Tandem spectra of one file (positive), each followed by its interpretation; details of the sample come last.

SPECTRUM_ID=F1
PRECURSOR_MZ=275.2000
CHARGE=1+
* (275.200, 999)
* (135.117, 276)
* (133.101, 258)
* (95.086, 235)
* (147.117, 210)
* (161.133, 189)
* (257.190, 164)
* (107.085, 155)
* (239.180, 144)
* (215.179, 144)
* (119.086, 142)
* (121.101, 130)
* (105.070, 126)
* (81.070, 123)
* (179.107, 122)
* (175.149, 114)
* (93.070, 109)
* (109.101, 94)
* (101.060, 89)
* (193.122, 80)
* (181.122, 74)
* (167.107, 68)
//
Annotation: Composition C18H27O2+; not identified further. Confidence 1.00. Retention 306 s.
Peaks: 81.070 = C6H9+; 93.070 = C7H9+; 95.086 = C7H11+; 101.060 = C5H9O2+; 105.070 = C8H9+; 107.085 = C8H11+; 109.101 = C8H13+; 119.086 = C9H11+; 121.101 = C9H13+; 133.101 = C10H13+; 135.117 = C10H15+; 147.117 = C11H15+; 161.133 = C12H17+; 167.107 = C10H15O2+; 175.149 = C13H19+; 179.107 = C11H15O2+ (loss of C7H12); 181.122 = C11H17O2+ (loss of C7H10); 193.122 = C12H17O2+ (loss of C6H10); 215.179 = C16H23+ (loss of C2H4O2); 239.180 = C18H23+ (loss of 2 H2O); 257.190 = C18H25O+ (loss of H2O); 275.200 = C18H27O2+ precursor

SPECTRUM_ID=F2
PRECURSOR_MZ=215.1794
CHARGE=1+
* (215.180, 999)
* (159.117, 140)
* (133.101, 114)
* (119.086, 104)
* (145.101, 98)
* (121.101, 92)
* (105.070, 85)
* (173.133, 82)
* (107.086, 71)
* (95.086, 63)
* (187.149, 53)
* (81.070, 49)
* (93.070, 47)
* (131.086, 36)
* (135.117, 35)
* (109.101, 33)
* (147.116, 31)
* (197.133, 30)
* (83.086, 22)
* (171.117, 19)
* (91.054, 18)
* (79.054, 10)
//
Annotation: Composition C16H23+; not identified further. Possibly formed in the source. Confidence 1.00. Retention 306 s.
Peaks: 79.054 = C6H7+; 81.070 = C6H9+; 83.086 = C6H11+; 91.054 = C7H7+; 93.070 = C7H9+; 95.086 = C7H11+; 105.070 = C8H9+; 107.086 = C8H11+; 109.101 = C8H13+; 119.086 = C9H11+ (loss of C7H12); 121.101 = C9H13+ (loss of C7H10); 131.086 = C10H11+ (loss of C6H12); 133.101 = C10H13+ (loss of C6H10); 135.117 = C10H15+ (loss of C6H8); 145.101 = C11H13+ (loss of C5H10); 147.116 = C11H15+ (loss of C5H8); 159.117 = C12H15+ (loss of C4H8); 171.117 = C13H15+ (loss of C3H8); 173.133 = C13H17+ (loss of C3H6); 187.149 = C14H19+ (loss of C2H4); 215.180 = C16H23+ precursor

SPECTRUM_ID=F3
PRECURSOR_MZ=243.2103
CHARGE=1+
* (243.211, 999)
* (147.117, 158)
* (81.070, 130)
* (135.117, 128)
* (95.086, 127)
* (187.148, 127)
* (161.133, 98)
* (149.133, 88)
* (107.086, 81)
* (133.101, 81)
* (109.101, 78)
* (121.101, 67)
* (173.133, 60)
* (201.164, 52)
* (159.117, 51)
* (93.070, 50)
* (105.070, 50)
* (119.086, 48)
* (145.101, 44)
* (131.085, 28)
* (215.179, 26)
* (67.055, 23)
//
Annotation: Composition C18H27+; not identified further. Confidence 1.00. Retention 307 s.
Peaks: 67.055 = C5H7+; 81.070 = C6H9+; 93.070 = C7H9+; 95.086 = C7H11+; 105.070 = C8H9+; 107.086 = C8H11+; 109.101 = C8H13+; 119.086 = C9H11+; 121.101 = C9H13+; 131.085 = C10H11+; 133.101 = C10H13+; 135.117 = C10H15+; 145.101 = C11H13+ (loss of C7H14); 147.117 = C11H15+ (loss of C7H12); 149.133 = C11H17+ (loss of C7H10); 159.117 = C12H15+ (loss of C6H12); 161.133 = C12H17+ (loss of C6H10); 173.133 = C13H17+ (loss of C5H10); 187.148 = C14H19+ (loss of C4H8); 201.164 = C15H21+ (loss of C3H6); 215.179 = C16H23+ (loss of C2H4); 243.211 = C18H27+ precursor

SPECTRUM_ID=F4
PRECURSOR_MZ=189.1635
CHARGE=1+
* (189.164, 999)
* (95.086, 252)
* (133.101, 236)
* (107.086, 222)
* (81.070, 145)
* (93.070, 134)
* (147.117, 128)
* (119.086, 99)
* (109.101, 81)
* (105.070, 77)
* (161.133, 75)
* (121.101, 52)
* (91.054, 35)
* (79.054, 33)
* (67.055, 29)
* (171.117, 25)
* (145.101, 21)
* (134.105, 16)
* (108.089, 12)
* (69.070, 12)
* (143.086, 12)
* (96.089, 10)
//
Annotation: Composition C14H21+; not identified further. Confidence 1.00. Retention 307 s.
Peaks: 67.055 = C5H7+; 69.070 = C5H9+; 79.054 = C6H7+; 81.070 = C6H9+; 91.054 = C7H7+ (loss of C7H14); 93.070 = C7H9+ (loss of C7H12); 95.086 = C7H11+ (loss of C7H10); 105.070 = C8H9+ (loss of C6H12); 107.086 = C8H11+ (loss of C6H10); 109.101 = C8H13+ (loss of C6H8); 119.086 = C9H11+ (loss of C5H10); 121.101 = C9H13+ (loss of C5H8); 133.101 = C10H13+ (loss of C4H8); 145.101 = C11H13+ (loss of C3H8); 147.117 = C11H15+ (loss of C3H6); 161.133 = C12H17+ (loss of C2H4); 189.164 = C14H21+ precursor

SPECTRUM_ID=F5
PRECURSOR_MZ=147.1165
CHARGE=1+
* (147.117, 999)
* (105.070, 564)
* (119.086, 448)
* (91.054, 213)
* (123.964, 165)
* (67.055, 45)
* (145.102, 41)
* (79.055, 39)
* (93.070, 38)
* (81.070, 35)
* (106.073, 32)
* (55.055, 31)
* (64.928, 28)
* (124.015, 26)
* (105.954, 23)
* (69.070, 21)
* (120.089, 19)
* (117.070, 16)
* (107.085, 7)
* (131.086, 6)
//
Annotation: Composition C11H15+; not identified further. Confidence 1.00. Retention 307 s.
Peaks: 55.055 = C4H7+ (loss of C7H8); 67.055 = C5H7+ (loss of C6H8); 79.055 = C6H7+ (loss of C5H8); 81.070 = C6H9+ (loss of C5H6); 91.054 = C7H7+ (loss of C4H8); 93.070 = C7H9+ (loss of C4H6); 105.070 = C8H9+ (loss of C3H6); 119.086 = C9H11+ (loss of C2H4); 147.117 = C11H15+ precursor

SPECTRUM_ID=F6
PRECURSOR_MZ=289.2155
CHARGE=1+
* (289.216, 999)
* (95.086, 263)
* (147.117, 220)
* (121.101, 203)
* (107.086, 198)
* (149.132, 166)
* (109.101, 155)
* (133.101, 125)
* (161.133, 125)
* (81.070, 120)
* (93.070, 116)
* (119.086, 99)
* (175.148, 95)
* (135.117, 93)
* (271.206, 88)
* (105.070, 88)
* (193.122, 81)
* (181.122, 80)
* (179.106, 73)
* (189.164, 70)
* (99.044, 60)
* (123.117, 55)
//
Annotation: Composition C19H29O2+; not identified further. Confidence 1.00. Retention 307 s.
Peaks: 81.070 = C6H9+; 93.070 = C7H9+; 95.086 = C7H11+; 99.044 = C5H7O2+; 105.070 = C8H9+; 107.086 = C8H11+; 109.101 = C8H13+; 119.086 = C9H11+; 121.101 = C9H13+; 123.117 = C9H15+; 133.101 = C10H13+; 135.117 = C10H15+; 147.117 = C11H15+; 149.132 = C11H17+; 161.133 = C12H17+; 175.148 = C13H19+; 179.106 = C11H15O2+; 181.122 = C11H17O2+; 189.164 = C14H21+; 193.122 = C12H17O2+ (loss of C7H12); 271.206 = C19H27O+ (loss of H2O); 289.216 = C19H29O2+ precursor

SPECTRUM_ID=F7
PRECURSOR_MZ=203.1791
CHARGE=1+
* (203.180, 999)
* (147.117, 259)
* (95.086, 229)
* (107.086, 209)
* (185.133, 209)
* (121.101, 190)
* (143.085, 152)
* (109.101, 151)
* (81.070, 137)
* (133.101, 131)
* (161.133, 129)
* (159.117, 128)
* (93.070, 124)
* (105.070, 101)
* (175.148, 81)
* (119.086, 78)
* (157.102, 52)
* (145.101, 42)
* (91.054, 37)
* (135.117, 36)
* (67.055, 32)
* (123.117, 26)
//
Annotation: Composition C15H23+; not identified further. Confidence 1.00. Retention 308 s.
Peaks: 67.055 = C5H7+; 81.070 = C6H9+; 91.054 = C7H7+; 93.070 = C7H9+; 95.086 = C7H11+; 105.070 = C8H9+ (loss of C7H14); 107.086 = C8H11+ (loss of C7H12); 109.101 = C8H13+ (loss of C7H10); 119.086 = C9H11+ (loss of C6H12); 121.101 = C9H13+ (loss of C6H10); 123.117 = C9H15+ (loss of C6H8); 133.101 = C10H13+ (loss of C5H10); 135.117 = C10H15+ (loss of C5H8); 145.101 = C11H13+ (loss of C4H10); 147.117 = C11H15+ (loss of C4H8); 159.117 = C12H15+ (loss of C3H8); 161.133 = C12H17+ (loss of C3H6); 175.148 = C13H19+ (loss of C2H4); 203.180 = C15H23+ precursor

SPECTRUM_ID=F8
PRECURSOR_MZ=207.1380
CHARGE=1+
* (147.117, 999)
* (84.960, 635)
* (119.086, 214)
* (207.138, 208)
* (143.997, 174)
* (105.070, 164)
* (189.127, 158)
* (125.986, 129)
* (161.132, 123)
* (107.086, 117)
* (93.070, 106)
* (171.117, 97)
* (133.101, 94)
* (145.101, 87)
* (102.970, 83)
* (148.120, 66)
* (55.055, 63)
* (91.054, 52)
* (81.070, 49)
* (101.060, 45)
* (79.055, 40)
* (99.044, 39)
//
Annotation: Composition C13H19O2+; not identified further. Confidence 1.00. Retention 308 s.
Peaks: 55.055 = C4H7+; 81.070 = C6H9+; 91.054 = C7H7+; 93.070 = C7H9+; 101.060 = C5H9O2+; 105.070 = C8H9+; 107.086 = C8H11+; 119.086 = C9H11+ (loss of C4H8O2); 133.101 = C10H13+ (loss of C3H6O2); 145.101 = C11H13+ (loss of C2H6O2); 147.117 = C11H15+ (loss of C2H4O2); 161.132 = C12H17+ (loss of CH2O2); 171.117 = C13H15+ (loss of 2 H2O); 189.127 = C13H17O+ (loss of H2O); 207.138 = C13H19O2+ precursor

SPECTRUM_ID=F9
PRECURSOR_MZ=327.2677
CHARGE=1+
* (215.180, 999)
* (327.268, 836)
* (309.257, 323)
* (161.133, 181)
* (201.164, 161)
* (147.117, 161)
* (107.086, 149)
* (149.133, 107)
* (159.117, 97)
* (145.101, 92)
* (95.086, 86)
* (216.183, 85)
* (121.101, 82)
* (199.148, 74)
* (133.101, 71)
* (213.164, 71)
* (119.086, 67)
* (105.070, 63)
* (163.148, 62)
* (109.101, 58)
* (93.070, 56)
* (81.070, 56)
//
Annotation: Composition C23H35O+; not identified further. Confidence 1.00. Retention 308 s.
Peaks: 81.070 = C6H9+; 93.070 = C7H9+; 95.086 = C7H11+; 105.070 = C8H9+; 107.086 = C8H11+; 109.101 = C8H13+; 119.086 = C9H11+; 121.101 = C9H13+; 133.101 = C10H13+; 145.101 = C11H13+; 147.117 = C11H15+; 149.133 = C11H17+; 159.117 = C12H15+; 161.133 = C12H17+; 163.148 = C12H19+; 199.148 = C15H19+; 201.164 = C15H21+; 213.164 = C16H21+; 215.180 = C16H23+; 309.257 = C23H33+ (loss of H2O); 327.268 = C23H35O+ precursor

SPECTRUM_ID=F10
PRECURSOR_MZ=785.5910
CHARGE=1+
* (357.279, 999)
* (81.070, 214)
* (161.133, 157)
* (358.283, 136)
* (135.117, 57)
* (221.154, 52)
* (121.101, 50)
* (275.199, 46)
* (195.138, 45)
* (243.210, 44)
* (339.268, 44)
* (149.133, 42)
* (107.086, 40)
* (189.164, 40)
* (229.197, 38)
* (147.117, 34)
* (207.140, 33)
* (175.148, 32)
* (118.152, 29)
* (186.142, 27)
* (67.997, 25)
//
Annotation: Composition C48H81O8+; not identified further. Confidence 1.00. Retention 308 s.
Peaks: 81.070 = C6H9+; 107.086 = C8H11+; 121.101 = C9H13+; 135.117 = C10H15+; 149.133 = C11H17+; 161.133 = C12H17+; 195.138 = C12H19O2+; 221.154 = C14H21O2+; 243.210 = C18H27+; 339.268 = C24H35O+; 357.279 = C24H37O2+
Ranked candidates for C24H40O4 [2M+H]+: Hyodeoxycholic acid, CC(CCC(=O)O)C1CCC2C3CC(O)C4CC(O)CCC4(C)C3CCC12C, p=30%; ChenoDeoxyCholic acid, CC(CCC(=O)O)C1CCC2C3C(O)CC4CC(O)CCC4(C)C3CCC12C, p=12%; CC(CCC(=O)O)C1CCC2C3CCC4CC(O)CCC4(C)C3C(O)CC12C, p=4%; not listed, p=54%

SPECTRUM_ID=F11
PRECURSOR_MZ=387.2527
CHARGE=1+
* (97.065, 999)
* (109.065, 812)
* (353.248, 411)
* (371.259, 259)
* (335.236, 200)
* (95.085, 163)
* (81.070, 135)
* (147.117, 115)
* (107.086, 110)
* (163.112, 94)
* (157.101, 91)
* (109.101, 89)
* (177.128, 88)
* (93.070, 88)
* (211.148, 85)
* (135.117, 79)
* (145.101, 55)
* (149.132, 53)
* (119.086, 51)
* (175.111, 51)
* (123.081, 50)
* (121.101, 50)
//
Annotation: Ion C24H35O4+, likely [M+H]+ of C24H34O4; structure open. Likely class: Steroids and steroid derivatives. Confidence 0.77. Retention 309 s.
Peaks: 81.070 = C6H9+; 93.070 = C7H9+; 95.085 = C7H11+; 97.065 = C6H9O+; 107.086 = C8H11+; 109.065 = C7H9O+; 109.101 = C8H13+; 119.086 = C9H11+; 121.101 = C9H13+; 123.081 = C8H11O+; 135.117 = C10H15+; 145.101 = C11H13+; 147.117 = C11H15+; 149.132 = C11H17+; 157.101 = C12H13+; 163.112 = C11H15O+; 175.111 = C12H15O+; 177.128 = C12H17O+; 211.148 = C16H19+
Ranked candidates for C24H34O4 [M+H]+: CC(CCC(=O)O)C1CCC2C3C(=O)CC4=CC(=O)CCC4(C)C3CCC12C (in silico), p=8%; Proligestone, CCC1OC2(C(C)=O)CCC3(O1)C1CCC4=CC(=O)CCC4(C)C1CCC23C, p=8%; COC(=O)CCCC1CCC2C3C(=O)CC4=CC(=O)CCC4(C)C3CCC12C, p=4%; not listed, p=80%

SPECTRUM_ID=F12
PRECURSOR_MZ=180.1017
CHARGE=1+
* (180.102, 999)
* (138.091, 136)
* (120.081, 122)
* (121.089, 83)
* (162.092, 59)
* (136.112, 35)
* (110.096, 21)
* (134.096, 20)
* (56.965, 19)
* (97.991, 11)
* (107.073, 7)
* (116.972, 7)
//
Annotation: Composition C10H14NO2+; not identified further. Confidence 0.99. Retention 311 s.
Peaks: 110.096 = C7H12N+ (loss of C3H2O2); 120.081 = C8H10N+ (loss of C2H4O2); 121.089 = C8H11N+•; 134.096 = C9H12N+ (loss of CH2O2); 136.112 = C9H14N+ (loss of CO2); 138.091 = C8H12NO+ (loss of C2H2O); 162.092 = C10H12NO+ (loss of H2O); 180.102 = C10H14NO2+ precursor

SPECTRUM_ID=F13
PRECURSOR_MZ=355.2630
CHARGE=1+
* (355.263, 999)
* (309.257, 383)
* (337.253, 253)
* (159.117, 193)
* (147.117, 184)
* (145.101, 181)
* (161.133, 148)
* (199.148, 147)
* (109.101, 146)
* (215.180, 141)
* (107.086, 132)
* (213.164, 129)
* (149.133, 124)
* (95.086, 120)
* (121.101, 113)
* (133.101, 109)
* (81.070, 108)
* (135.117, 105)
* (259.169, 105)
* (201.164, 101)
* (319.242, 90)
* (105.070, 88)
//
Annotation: Composition C24H35O2+; not identified further. Possibly formed in the source. Confidence 1.00. Retention 313 s.
Peaks: 81.070 = C6H9+; 95.086 = C7H11+; 105.070 = C8H9+; 107.086 = C8H11+; 109.101 = C8H13+; 121.101 = C9H13+; 133.101 = C10H13+; 135.117 = C10H15+; 145.101 = C11H13+; 147.117 = C11H15+; 149.133 = C11H17+; 159.117 = C12H15+; 161.133 = C12H17+; 199.148 = C15H19+; 201.164 = C15H21+; 213.164 = C16H21+; 215.180 = C16H23+; 259.169 = C17H23O2+ (loss of C7H12); 309.257 = C23H33+ (loss of CH2O2); 319.242 = C24H31+ (loss of 2 H2O); 337.253 = C24H33O+ (loss of H2O); 355.263 = C24H35O2+ precursor

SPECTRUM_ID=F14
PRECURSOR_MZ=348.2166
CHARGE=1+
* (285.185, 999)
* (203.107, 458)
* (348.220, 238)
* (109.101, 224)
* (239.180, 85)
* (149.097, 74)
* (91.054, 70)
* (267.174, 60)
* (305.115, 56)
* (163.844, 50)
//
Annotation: Composition C20H30NO4+; not identified further. Likely class: Prenol lipids. Confidence 1.00. Retention 314 s.
Peaks: 91.054 = C7H7+; 109.101 = C8H13+; 149.097 = C10H13O+; 203.107 = C13H15O2+; 239.180 = C18H23+; 267.174 = C19H23O+ (loss of CH7NO3); 285.185 = C19H25O2+ (loss of CH5NO2); 348.220 = C20H30NO4+ precursor

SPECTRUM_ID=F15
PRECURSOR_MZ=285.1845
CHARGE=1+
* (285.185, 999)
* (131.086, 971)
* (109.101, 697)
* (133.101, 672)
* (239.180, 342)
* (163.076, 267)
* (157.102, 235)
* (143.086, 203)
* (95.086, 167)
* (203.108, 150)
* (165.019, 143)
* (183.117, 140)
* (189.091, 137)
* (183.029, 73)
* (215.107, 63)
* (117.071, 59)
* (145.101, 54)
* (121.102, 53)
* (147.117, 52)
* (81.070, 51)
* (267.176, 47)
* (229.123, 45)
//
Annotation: Composition C19H25O2+; not identified further. Confidence 1.00. Retention 314 s.
Peaks: 81.070 = C6H9+; 95.086 = C7H11+; 109.101 = C8H13+; 117.071 = C9H9+; 121.102 = C9H13+; 131.086 = C10H11+; 133.101 = C10H13+; 143.086 = C11H11+; 145.101 = C11H13+; 147.117 = C11H15+; 157.102 = C12H13+; 163.076 = C10H11O2+; 183.117 = C14H15+; 189.091 = C12H13O2+ (loss of C7H12); 203.108 = C13H15O2+ (loss of C6H10); 215.107 = C14H15O2+ (loss of C5H10); 229.123 = C15H17O2+ (loss of C4H8); 239.180 = C18H23+ (loss of CH2O2); 267.176 = C19H23O+ (loss of H2O); 285.185 = C19H25O2+ precursor

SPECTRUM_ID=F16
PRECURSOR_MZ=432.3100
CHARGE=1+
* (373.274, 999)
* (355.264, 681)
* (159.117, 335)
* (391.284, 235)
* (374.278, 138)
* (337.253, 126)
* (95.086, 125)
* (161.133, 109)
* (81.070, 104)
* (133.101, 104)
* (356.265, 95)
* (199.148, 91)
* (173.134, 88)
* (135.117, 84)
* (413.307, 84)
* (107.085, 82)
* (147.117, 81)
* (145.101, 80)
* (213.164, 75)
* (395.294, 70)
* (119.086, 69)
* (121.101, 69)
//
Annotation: Composition C26H42NO4+; not identified further. This ion alone may not settle the call. Confidence 0.97. Retention 314 s.
Peaks: 81.070 = C6H9+; 95.086 = C7H11+; 107.085 = C8H11+; 119.086 = C9H11+; 121.101 = C9H13+; 133.101 = C10H13+; 135.117 = C10H15+; 145.101 = C11H13+; 147.117 = C11H15+; 159.117 = C12H15+; 161.133 = C12H17+; 173.134 = C13H17+; 199.148 = C15H19+; 213.164 = C16H21+; 337.253 = C24H33O+ (loss of C2H9NO3); 355.264 = C24H35O2+ (loss of C2H7NO2); 373.274 = C24H37O3+ (loss of C2H5NO); 391.284 = C24H39O4+ (loss of C2H3N)

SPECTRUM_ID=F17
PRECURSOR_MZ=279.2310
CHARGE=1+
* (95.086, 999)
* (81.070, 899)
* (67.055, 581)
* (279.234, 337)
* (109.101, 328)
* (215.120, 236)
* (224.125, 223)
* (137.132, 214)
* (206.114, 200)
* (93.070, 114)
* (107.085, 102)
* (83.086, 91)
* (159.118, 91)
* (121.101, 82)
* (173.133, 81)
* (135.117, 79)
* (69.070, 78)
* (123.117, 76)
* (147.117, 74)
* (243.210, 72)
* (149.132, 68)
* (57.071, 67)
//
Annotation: Composition C18H31O2+; not identified further. Confidence 1.00. Retention 315 s.
Peaks: 57.071 = C4H9+; 67.055 = C5H7+; 69.070 = C5H9+; 81.070 = C6H9+; 83.086 = C6H11+; 93.070 = C7H9+; 95.086 = C7H11+; 107.085 = C8H11+; 109.101 = C8H13+; 121.101 = C9H13+; 123.117 = C9H15+; 135.117 = C10H15+; 137.132 = C10H17+; 147.117 = C11H15+; 149.132 = C11H17+; 243.210 = C18H27+ (loss of 2 H2O); 279.234 = C18H31O2+ precursor

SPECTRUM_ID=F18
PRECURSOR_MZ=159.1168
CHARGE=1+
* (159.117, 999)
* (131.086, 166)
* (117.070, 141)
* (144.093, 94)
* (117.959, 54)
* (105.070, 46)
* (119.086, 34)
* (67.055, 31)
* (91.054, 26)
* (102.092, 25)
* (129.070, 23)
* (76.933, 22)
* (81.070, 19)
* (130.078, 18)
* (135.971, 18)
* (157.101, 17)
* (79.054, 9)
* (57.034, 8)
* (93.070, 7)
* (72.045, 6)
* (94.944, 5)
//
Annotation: Composition C12H15+; not identified further. Possibly formed in the source. Confidence 1.00. Retention 315 s.
Peaks: 67.055 = C5H7+ (loss of C7H8); 79.054 = C6H7+ (loss of C6H8); 81.070 = C6H9+ (loss of C6H6); 91.054 = C7H7+ (loss of C5H8); 93.070 = C7H9+ (loss of C5H6); 105.070 = C8H9+ (loss of C4H6); 117.070 = C9H9+ (loss of C3H6); 119.086 = C9H11+ (loss of C3H4); 129.070 = C10H9+ (loss of C2H6); 130.078 = C10H10+•; 131.086 = C10H11+ (loss of C2H4); 144.093 = C11H12+•; 159.117 = C12H15+ precursor

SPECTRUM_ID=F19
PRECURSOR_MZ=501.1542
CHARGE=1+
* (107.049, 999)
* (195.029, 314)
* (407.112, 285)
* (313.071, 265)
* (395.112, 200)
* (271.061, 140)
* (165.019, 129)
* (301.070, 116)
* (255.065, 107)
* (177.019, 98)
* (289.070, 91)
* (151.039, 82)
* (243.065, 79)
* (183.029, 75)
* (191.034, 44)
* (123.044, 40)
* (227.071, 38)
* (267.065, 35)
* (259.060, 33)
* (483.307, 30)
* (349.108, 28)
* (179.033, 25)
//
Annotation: Ion C29H25O8+, likely [M+H]+ of C29H24O8; structure open. Confidence 0.97. Retention 316 s.
Peaks: 107.049 = C7H7O+; 123.044 = C7H7O2+; 151.039 = C8H7O3+; 165.019 = C8H5O4+; 177.019 = C9H5O4+; 183.029 = C8H7O5+; 191.034 = C10H7O4+; 195.029 = C9H7O5+; 243.065 = C14H11O4+; 255.065 = C15H11O4+; 271.061 = C15H11O5+; 289.070 = C15H13O6+; 301.070 = C16H13O6+; 313.071 = C17H13O6+; 395.112 = C22H19O7+; 407.112 = C23H19O7+ (loss of C6H6O)
Ranked candidates for C29H24O8 [M+H]+: gericudranin D, O=C1c2c(O)c(Cc3ccc(O)cc3)c(O)c(Cc3ccc(O)cc3)c2OC(c2ccc(O)cc2)C1O, p=13%; not listed, p=87%

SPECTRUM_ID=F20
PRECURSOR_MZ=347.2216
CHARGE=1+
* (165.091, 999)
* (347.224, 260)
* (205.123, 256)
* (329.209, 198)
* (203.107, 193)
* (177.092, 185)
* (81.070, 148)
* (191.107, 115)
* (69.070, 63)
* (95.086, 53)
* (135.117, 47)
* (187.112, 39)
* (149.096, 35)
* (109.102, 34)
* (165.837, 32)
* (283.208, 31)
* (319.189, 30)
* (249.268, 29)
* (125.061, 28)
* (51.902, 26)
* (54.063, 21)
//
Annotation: Ion C21H31O4+, likely [M+H]+ of C21H30O4; structure open. Likely class: Benzopyrans. Confidence 0.95. Retention 318 s.
Peaks: 69.070 = C5H9+; 81.070 = C6H9+; 95.086 = C7H11+; 135.117 = C10H15+; 165.091 = C10H13O2+; 177.092 = C11H13O2+; 191.107 = C12H15O2+; 203.107 = C13H15O2+; 205.123 = C13H17O2+; 347.224 = C21H31O4+ precursor
Ranked candidates for C21H30O4 [M+H]+: 7'-carboxy-alpha-tocotrienol, CC(=CCCC1(C)CCc2c(C)c(O)c(C)c(C)c2O1)CCC(=O)O, p=38%; CCOC(=O)C(C)=CCCC1(C)CCc2c(C)c(O)c(C)c(C)c2O1, p=13%; not listed, p=49%

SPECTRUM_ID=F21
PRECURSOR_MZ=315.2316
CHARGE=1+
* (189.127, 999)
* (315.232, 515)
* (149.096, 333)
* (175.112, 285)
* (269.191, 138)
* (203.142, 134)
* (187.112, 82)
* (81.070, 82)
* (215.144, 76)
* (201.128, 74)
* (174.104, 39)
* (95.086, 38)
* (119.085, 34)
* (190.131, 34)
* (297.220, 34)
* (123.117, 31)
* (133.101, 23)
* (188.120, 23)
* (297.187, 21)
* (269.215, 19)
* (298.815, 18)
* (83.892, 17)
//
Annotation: Composition C21H31O2+; not identified further. Confidence 0.98. Retention 321 s.
Peaks: 81.070 = C6H9+; 149.096 = C10H13O+; 175.112 = C12H15O+; 187.112 = C13H15O+; 189.127 = C13H17O+; 201.128 = C14H17O+; 203.142 = C14H19O+; 215.144 = C15H19O+; 269.191 = C19H25O+ (loss of C2H6O); 315.232 = C21H31O2+ precursor

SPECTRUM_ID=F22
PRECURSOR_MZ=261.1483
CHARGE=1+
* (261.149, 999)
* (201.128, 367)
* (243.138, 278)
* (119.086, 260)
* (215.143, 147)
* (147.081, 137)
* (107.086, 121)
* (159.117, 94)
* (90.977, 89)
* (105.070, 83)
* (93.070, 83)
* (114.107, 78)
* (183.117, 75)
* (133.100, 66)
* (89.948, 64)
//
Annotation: Composition C16H21O3+; not identified further. Confidence 1.00. Retention 321 s.
Peaks: 93.070 = C7H9+; 105.070 = C8H9+; 107.086 = C8H11+; 119.086 = C9H11+; 133.100 = C10H13+; 147.081 = C10H11O+; 159.117 = C12H15+; 183.117 = C14H15+ (loss of C2H6O3); 201.128 = C14H17O+ (loss of C2H4O2); 215.143 = C15H19O+ (loss of CH2O2); 243.138 = C16H19O2+ (loss of H2O); 261.149 = C16H21O3+ precursor

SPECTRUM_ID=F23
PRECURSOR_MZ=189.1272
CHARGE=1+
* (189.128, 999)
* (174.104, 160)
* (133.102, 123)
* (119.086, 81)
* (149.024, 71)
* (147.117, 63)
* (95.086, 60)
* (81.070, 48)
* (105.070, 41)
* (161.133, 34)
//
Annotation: Composition C13H17O+; not identified further. Confidence 0.99. Retention 322 s.
Peaks: 81.070 = C6H9+; 95.086 = C7H11+ (loss of C6H6O); 105.070 = C8H9+ (loss of C5H8O); 119.086 = C9H11+ (loss of C4H6O); 133.102 = C10H13+ (loss of C3H4O); 147.117 = C11H15+ (loss of C2H2O); 161.133 = C12H17+ (loss of CO); 174.104 = C12H14O+•; 189.128 = C13H17O+ precursor

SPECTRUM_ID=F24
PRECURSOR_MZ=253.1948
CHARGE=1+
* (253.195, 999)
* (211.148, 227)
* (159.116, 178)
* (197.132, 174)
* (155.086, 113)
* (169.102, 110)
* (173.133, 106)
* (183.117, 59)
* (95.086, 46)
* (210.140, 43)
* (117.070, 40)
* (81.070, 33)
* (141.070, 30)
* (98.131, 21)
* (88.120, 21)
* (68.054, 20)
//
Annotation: Composition C19H25+; not identified further. Confidence 1.00. Retention 323 s.
Peaks: 81.070 = C6H9+; 95.086 = C7H11+; 117.070 = C9H9+; 141.070 = C11H9+; 155.086 = C12H11+ (loss of C7H14); 159.116 = C12H15+ (loss of C7H10); 169.102 = C13H13+ (loss of C6H12); 173.133 = C13H17+ (loss of C6H8); 183.117 = C14H15+ (loss of C5H10); 210.140 = C16H18+•; 211.148 = C16H19+ (loss of C3H6); 253.195 = C19H25+ precursor

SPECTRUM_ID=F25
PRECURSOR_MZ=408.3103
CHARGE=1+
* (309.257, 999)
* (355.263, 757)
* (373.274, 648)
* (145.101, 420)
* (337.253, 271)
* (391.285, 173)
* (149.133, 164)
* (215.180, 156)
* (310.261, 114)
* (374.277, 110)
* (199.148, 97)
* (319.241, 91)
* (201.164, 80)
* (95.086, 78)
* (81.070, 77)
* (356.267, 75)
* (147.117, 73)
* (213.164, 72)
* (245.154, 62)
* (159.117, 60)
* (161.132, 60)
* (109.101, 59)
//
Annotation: Level 3: C24H38O4 | [M+NH4]+ | 12-Ketolithocholic acid or isomer | C12CC(=O)C3(C)C(C(C)CCC(=O)O)CCC3C1CCC1CC(O)CCC12C. Retention 324 s.
Peaks: 81.070 = C6H9+; 95.086 = C7H11+; 109.101 = C8H13+; 145.101 = C11H13+; 147.117 = C11H15+; 149.133 = C11H17+; 159.117 = C12H15+; 161.132 = C12H17+; 199.148 = C15H19+; 201.164 = C15H21+; 213.164 = C16H21+; 215.180 = C16H23+; 309.257 = C23H33+ (loss of CH9NO4); 337.253 = C24H33O+ (loss of H9NO3); 355.263 = C24H35O2+ (loss of 2 H2O + NH3); 373.274 = C24H37O3+ (loss of H2O + NH3); 391.285 = C24H39O4+ (loss of NH3)

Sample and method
Species: Rattus norvegicus
Acquired on: Q Exactive
Preparation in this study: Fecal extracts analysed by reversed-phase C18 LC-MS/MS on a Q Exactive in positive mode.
Sample: setting: normal light-dark cycle; treatment: control diet; material: feces
Study: ONR Primary - Rat - fecal
Tags: ONR, Stool, metabolomics, sleep, GNPS
